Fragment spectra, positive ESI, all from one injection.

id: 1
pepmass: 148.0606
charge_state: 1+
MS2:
	56.0499,3 = C3H6N+ (C2H4O4 lost)
	79.0545,3
	84.0445,100 = C4H6NO+ (CH2O2 + H2O lost)
	84.0809,27
	85.0478,6
	85.0842,3
	87.0441,14
	88.0393,6
	102.0550,33 = C4H8NO2+ (CH2O2 lost)
	103.0543,10
	105.0336,21
	107.0493,3
	130.0502,28 = C5H8NO3+ (H2O lost)
	130.0865,11
	130.9668,6
	148.0607,8 = C5H10NO4+ (precursor)
END
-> Level 3: C5H9NO4 | [M+H]+ | glutamic acid or isomer | NC(CCC(=O)O)C(=O)O. Retention 0.6 min.

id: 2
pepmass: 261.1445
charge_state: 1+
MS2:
	69.0701,4
	83.0605,7 = C4H7N2+
	84.0445,43 = C4H6NO+
	86.0965,60 = C5H12N+
	87.0998,4
	96.0444,7 = C5H6NO+
	102.0550,8 = C4H8NO2+
	129.0661,28 = C5H9N2O2+
	132.1022,42 = C6H14NO2+
	133.1055,4
	143.1182,10 = C7H15N2O+
	169.1337,4 = C9H17N2O+ (C2H4O4 lost)
	197.1290,100 = C10H17N2O2+ (CH2O2 + H2O lost)
	198.1324,14
	225.1234,6 = C11H17N2O3+ (2 H2O lost)
	242.1499,16
	243.1340,55 = C11H19N2O4+ (H2O lost)
	244.1375,8
END
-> Ion C11H21N2O5+, likely [M+H]+ of C11H20N2O5; structure open. Class: Carboxylic acids and derivatives. Retention 0.6 min.
Candidates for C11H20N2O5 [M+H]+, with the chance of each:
glutamylisoleucine, CCC(C)C(NC(=O)C(N)CCC(=O)O)C(=O)O: 43%
Glu-Leu, CC(C)CC(NC(=O)C(N)CCC(=O)O)C(=O)O: 3%
gamma-Glu-Ile, CCC(C)C(NC(=O)CCC(N)C(=O)O)C(=O)O: 3%
other: 51%

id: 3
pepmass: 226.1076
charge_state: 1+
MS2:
	55.0547,14 = C4H7+
	70.0654,18 = C4H8N+
	84.0445,11 = C4H6NO+
	87.0442,10 = C4H7O2+
	101.0598,20 = C5H9O2+
	103.0391,7 = C4H7O3+
	116.0707,22 = C5H10NO2+
	126.0552,42 = C6H8NO2+
	133.0321,16
	163.0965,7
	167.0704,6 = C9H11O3+ (C2H5NO lost)
	180.0659,7 = C9H10NO3+ (C2H6O lost)
	181.0499,6 = C9H9O4+ (C2H7N lost)
	181.0972,6
	182.1179,9 = C10H16NO2+ (CO2 lost)
	208.0971,11 = C11H14NO3+ (H2O lost)
	209.0924,13
	226.1075,100 = C11H16NO4+ (precursor)
END
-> The ion is C11H16NO4+. Retention 0.6 min.

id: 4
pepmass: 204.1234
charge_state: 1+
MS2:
	55.0183,18 = C3H3O+
	60.0448,41
	81.0700,22 = C6H9+
	86.0965,47
	95.0856,24 = C7H11+
	97.0284,21 = C5H5O2+
	97.0648,26 = C6H9O+
	100.0757,21
	109.0649,100 = C7H9O+ (C2H9NO3 lost)
	113.0962,27 = C7H13O+ (C2H5NO3 lost)
	123.0806,20 = C8H11O+ (CH7NO3 lost)
	125.0964,22 = C8H13O+ (CH5NO3 lost)
	127.0757,33 = C7H11O2+ (C2H7NO2 lost)
	132.1022,44
	151.0755,20 = C9H11O2+ (2 H2O + NH3 lost)
	155.1068,33
	169.0861,28 = C9H13O3+ (H2O + NH3 lost)
	171.0651,20
END
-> The ion is C9H18NO4+. Retention 0.7 min.

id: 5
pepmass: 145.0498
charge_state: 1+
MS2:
	55.0547,7 = C4H7+ (C2H2O4 lost)
	57.0340,6 = C3H5O+ (C3H4O3 lost)
	69.0338,6 = C4H5O+ (C2H4O3 lost)
	71.0494,27 = C4H7O+ (C2H2O3 lost)
	81.0337,14 = C5H5O+ (CH2O2 + H2O lost)
	81.0700,21
	84.9598,9
	85.0285,38 = C4H5O2+ (C2H4O2 lost)
	85.0649,10
	98.0601,7
	99.0441,100 = C5H7O2+ (CH2O2 lost)
	99.0805,15
	100.1121,73
	121.9664,8
	122.0195,10
	127.0392,24 = C6H7O3+ (H2O lost)
	127.0756,42
	145.0498,16 = C6H9O4+ (precursor)
END
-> The ion is C6H9O4+. Retention 0.7 min.

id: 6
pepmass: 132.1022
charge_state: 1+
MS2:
	69.0338,7 = C4H5O+ (C2H9NO lost)
	69.0702,7 = C5H9+ (CH5NO2 lost)
	72.9374,23
	74.0239,5 = C2H4NO2+ (C4H10 lost)
	85.0649,8 = C5H9O+ (CH5NO lost)
	86.0965,100 = C5H12N+ (CH2O2 lost)
	87.0998,6
	88.0394,3
	90.9477,7
	97.0284,9
	106.9922,3
	113.9638,16
	122.0193,5
	132.1023,5 = C6H14NO2+ (precursor)
END
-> Ion C6H14NO2+, likely [M+H]+ of C6H13NO2; structure open. Retention 0.7 min.
Candidates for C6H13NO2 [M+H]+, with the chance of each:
Leucine, CC(C)CC(N)C(=O)O: 11%
Isoleucine, CCC(C)C(N)C(=O)O: 11%
Norleucine, CCCCC(N)C(=O)O: 5%
other: 73%

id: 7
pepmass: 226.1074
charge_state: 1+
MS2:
	55.0547,14 = C4H7+
	59.0495,2 = C3H7O+
	83.0493,5 = C5H7O+
	101.0598,26 = C5H9O2+
	126.0552,56 = C6H8NO2+
	127.0585,4
	167.0704,2 = C9H11O3+ (C2H5NO lost)
	203.0228,2
	226.1074,100 = C11H16NO4+ (precursor)
END
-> Ion C11H16NO4+, likely [M+H]+ of C11H15NO4; structure open. Retention 0.8 min.
Candidates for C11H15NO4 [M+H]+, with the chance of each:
5-(3-hydroxy-2-methyl-4-oxo-1-pyridinyl)pentanoic acid, Cc1c(O)c(=O)ccn1CCCCC(=O)O: 17%
Cc1cc(O)cc(=O)n1CCCCC(=O)O (in silico): 6%
other: 77%

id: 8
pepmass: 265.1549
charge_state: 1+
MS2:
	55.0547,5 = C4H7+
	69.0702,2 = C5H9+
	81.0700,2 = C6H9+
	83.0492,3 = C5H7O+
	95.0855,2 = C7H11+
	97.0646,2 = C6H9O+
	101.0598,7 = C5H9O2+
	122.0715,2
	123.0916,1 = C7H11N2+
	139.0757,1 = C8H11O2+
	165.1024,32 = C9H13N2O+
	166.1058,2
	169.0862,2 = C9H13O3+ (C5H8N2 lost)
	183.1020,3 = C10H15O3+ (C4H6N2 lost)
	203.0229,2
	248.1279,1 = C14H18NO3+ (NH3 lost)
	261.0186,2
	265.1547,100 = C14H21N2O3+ (precursor)
END
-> The ion is C14H21N2O3+. Retention 0.8 min.

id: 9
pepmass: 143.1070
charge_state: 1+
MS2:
	55.0547,18 = C4H7+ (C4H8O2 lost)
	57.0704,13 = C4H9+ (C4H6O2 lost)
	69.0338,10 = C4H5O+ (C4H10O lost)
	71.0494,100 = C4H7O+ (C4H8O lost)
	73.0651,13 = C4H9O+ (C4H6O lost)
	81.0700,7 = C6H9+ (C2H6O2 lost)
	83.0493,13 = C5H7O+ (C3H8O lost)
	83.0857,13 = C6H11+ (C2H4O2 lost)
	84.9598,14
	85.0285,7 = C4H5O2+ (C4H10 lost)
	85.0649,55 = C5H9O+ (C3H6O lost)
	97.0649,9 = C6H9O+ (C2H6O lost)
	97.1013,24 = C7H13+ (CH2O2 lost)
	99.0441,20 = C5H7O2+ (C3H8 lost)
	107.0856,60 = C8H11+ (2 H2O lost)
	114.1153,9
	125.0964,43 = C8H13O+ (H2O lost)
	143.1070,16 = C8H15O2+ (precursor)
END
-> The ion is C8H15O2+. Retention 0.8 min.

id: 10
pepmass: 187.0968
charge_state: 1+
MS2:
	55.9349,37
	81.0700,74 = C6H9+
	85.0285,31 = C4H5O2+
	97.0649,43 = C6H9O+ (C3H6O3 lost)
	99.0805,40 = C6H11O+ (C3H4O3 lost)
	105.9349,32
	109.0649,62 = C7H9O+ (C2H6O3 lost)
	111.0442,54 = C6H7O2+ (C3H8O2 lost)
	111.0806,31 = C7H11O+ (C2H4O3 lost)
	123.0807,66 = C8H11O+ (CH2O2 + H2O lost)
	125.0600,100 = C7H9O2+ (C2H6O2 lost)
	125.0963,31 = C8H13O+ (CH2O3 lost)
	127.0756,48 = C7H11O2+ (C2H4O2 lost)
	141.0914,96 = C8H13O2+ (CH2O2 lost)
	143.1070,49 = C8H15O2+ (CO2 lost)
	151.0753,37 = C9H11O2+ (2 H2O lost)
	153.0546,39 = C8H9O3+ (CH6O lost)
	163.9402,44
END
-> The ion is C9H15O4+. Retention 0.9 min.

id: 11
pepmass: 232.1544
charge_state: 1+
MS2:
	72.0811,80
	74.0603,6
	81.0701,6 = C6H9+
	86.0965,100
	87.0998,13
	95.0491,13 = C6H7O+
	97.0650,11 = C6H9O+
	99.0441,7 = C5H7O2+
	109.0650,10 = C7H9O+
	111.0806,7 = C7H11O+
	132.1022,10
	153.0913,16 = C9H13O2+ (C2H9NO2 lost)
	169.0861,7 = C9H13O3+ (C2H9NO lost)
	179.1070,8 = C11H15O2+ (2 H2O + NH3 lost)
	197.0813,8
	197.1179,6 = C11H17O3+ (H2O + NH3 lost)
	199.0969,14
	215.0913,6
END
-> The ion is C11H22NO4+. Retention 1.0 min.

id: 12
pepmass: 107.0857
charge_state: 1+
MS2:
	53.0391,10 = C4H5+ (C4H6 lost)
	65.0389,7 = C5H5+ (C3H6 lost)
	67.0546,7 = C5H7+ (C3H4 lost)
	72.9374,9
	77.0013,7
	79.0544,96 = C6H7+ (C2H4 lost)
	80.0497,25
	80.0578,7
	81.0337,7
	81.0700,9 = C6H9+ (C2H2 lost)
	86.0065,12
	88.0043,10
	91.0542,100 = C7H7+ (CH4 lost)
	92.0577,8
	95.0493,12
	97.0076,23
	105.0701,32
	107.0857,87 = C8H11+ (precursor)
END
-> The ion is C8H11+. Retention 1.0 min.

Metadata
Organism: Homo sapiens
Instrument: Q Exactive
Study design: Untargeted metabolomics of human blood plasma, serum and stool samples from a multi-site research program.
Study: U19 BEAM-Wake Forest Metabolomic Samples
